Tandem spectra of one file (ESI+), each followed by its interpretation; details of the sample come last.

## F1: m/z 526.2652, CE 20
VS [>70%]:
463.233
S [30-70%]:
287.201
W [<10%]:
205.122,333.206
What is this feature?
Ion C26H40NO10+, likely [M+NH4]+ of C26H36O10; structure open. Estimated probability 0.90.
Assigned peaks: 463.233 = C25H35O8+ (loss of CH5NO2) | 287.201 = C19H27O2+

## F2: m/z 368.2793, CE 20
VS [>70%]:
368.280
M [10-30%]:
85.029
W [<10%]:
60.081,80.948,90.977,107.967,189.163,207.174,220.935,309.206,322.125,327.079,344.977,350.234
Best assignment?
Level 3: CAR 14:2 | C21H37NO4 | [M+H]+. Double-bond position and branching are not determined.
Assigned peaks: 368.280 = C21H38NO4+ precursor | 309.206 = C18H29O4+ (loss of C3H9N) | 207.174 = C14H23O+ | 189.163 = C14H21+ | 85.029 = C4H5O2+ | 60.081 = C3H10N+

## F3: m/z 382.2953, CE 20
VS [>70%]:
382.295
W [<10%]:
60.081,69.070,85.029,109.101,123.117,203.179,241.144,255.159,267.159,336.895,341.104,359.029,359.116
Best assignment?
The ion is C22H40NO4+. Estimated probability 0.99.
Assigned peaks: 382.295 = C22H40NO4+ precursor | 267.159 = C15H23O4+ | 255.159 = C14H23O4+ | 241.144 = C13H21O4+ | 203.179 = C15H23+ | 123.117 = C9H15+ | 109.101 = C8H13+ | 85.029 = C4H5O2+ | 69.070 = C5H9+ | 60.081 = C3H10N+

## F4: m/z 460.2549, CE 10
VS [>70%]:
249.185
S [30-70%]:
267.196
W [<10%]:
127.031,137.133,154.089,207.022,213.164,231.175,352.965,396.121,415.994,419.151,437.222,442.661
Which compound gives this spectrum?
Ion C22H38NO9+, likely [M+NH4]+ of C22H34O9; structure open. Estimated probability 0.94.
Assigned peaks: 267.196 = C16H27O3+ | 249.185 = C16H25O2+ | 231.175 = C16H23O+ | 213.164 = C16H21+ | 137.133 = C10H17+

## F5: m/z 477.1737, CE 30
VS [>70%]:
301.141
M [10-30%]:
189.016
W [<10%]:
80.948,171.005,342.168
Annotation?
Ion C22H30NaO10+, likely [M+Na]+ of C22H30O10; structure open. Likely class: Organooxygen compounds. Estimated probability 0.95.
Structure candidates for C22H30O10 [M+Na]+, most likely first: CCCCC(CC)COC(=O)c1ccccc1C(=O)OC1OC(C(=O)O)C(O)C(O)C1O 0.43 | CCCCCCCCOC(=O)c1ccccc1C(=O)OC1OC(C(=O)O)C(O)C(O)C1O (in silico) 0.03 | none of these 0.54
Assigned peaks: 301.141 = C16H22NaO4+ | 189.016 = C8H6NaO4+

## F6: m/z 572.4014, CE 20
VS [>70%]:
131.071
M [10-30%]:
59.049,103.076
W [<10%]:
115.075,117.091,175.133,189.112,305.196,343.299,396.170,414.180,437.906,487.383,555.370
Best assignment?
Ion C27H58NO11+, likely [M+NH4]+ of C27H54O11; structure open. Likely class: Organooxygen compounds. Estimated probability 0.94.
Structure candidates for C27H54O11 [M+NH4]+, most likely first: CC(O)COC(C)COC(C)COC(C)COC(C)COC(C)COC(C)COC(C)COC(C)C(=O)O (in silico) 0.21 | CC(O)COC(C)COC(C)COC(C)C(=O)OC(C)COC(C)COC(C)COC(C)COC(C)CO 0.06 | CC(O)COC(C)COC(C)COC(C)COC(C)COC(C)COC(C)COC(C)COCCC(=O)O 0.04 | none of these 0.69
Assigned peaks: 189.112 = C9H17O4+ | 131.071 = C6H11O3+ | 117.091 = C6H13O2+ | 103.076 = C5H11O2+ | 59.049 = C3H7O+

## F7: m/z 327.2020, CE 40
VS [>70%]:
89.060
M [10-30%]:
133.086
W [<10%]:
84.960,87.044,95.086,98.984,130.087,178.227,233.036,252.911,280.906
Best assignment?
[M+H]+ of C14H30O8: heptaethylene glycol, OCCOCCOCCOCCOCCOCCOCCO. Likely class: Organooxygen compounds. Estimated probability 0.97.
Structure candidates for C14H30O8 [M+H]+, most likely first: heptaethylene glycol, OCCOCCOCCOCCOCCOCCOCCO 0.97 | none of these 0.03
Assigned peaks: 133.086 = C6H13O3+ | 89.060 = C4H9O2+

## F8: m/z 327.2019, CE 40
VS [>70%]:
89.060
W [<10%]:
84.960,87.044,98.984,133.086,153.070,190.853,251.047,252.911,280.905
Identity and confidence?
[M+H]+ of C14H30O8: heptaethylene glycol, OCCOCCOCCOCCOCCOCCOCCO. Likely class: Organooxygen compounds. Estimated probability 0.97.
Structure candidates for C14H30O8 [M+H]+, most likely first: heptaethylene glycol, OCCOCCOCCOCCOCCOCCOCCO 0.97 | none of these 0.03
Assigned peaks: 133.086 = C6H13O3+ | 89.060 = C4H9O2+

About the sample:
Species named by the depositors: Homo sapiens
Dataset: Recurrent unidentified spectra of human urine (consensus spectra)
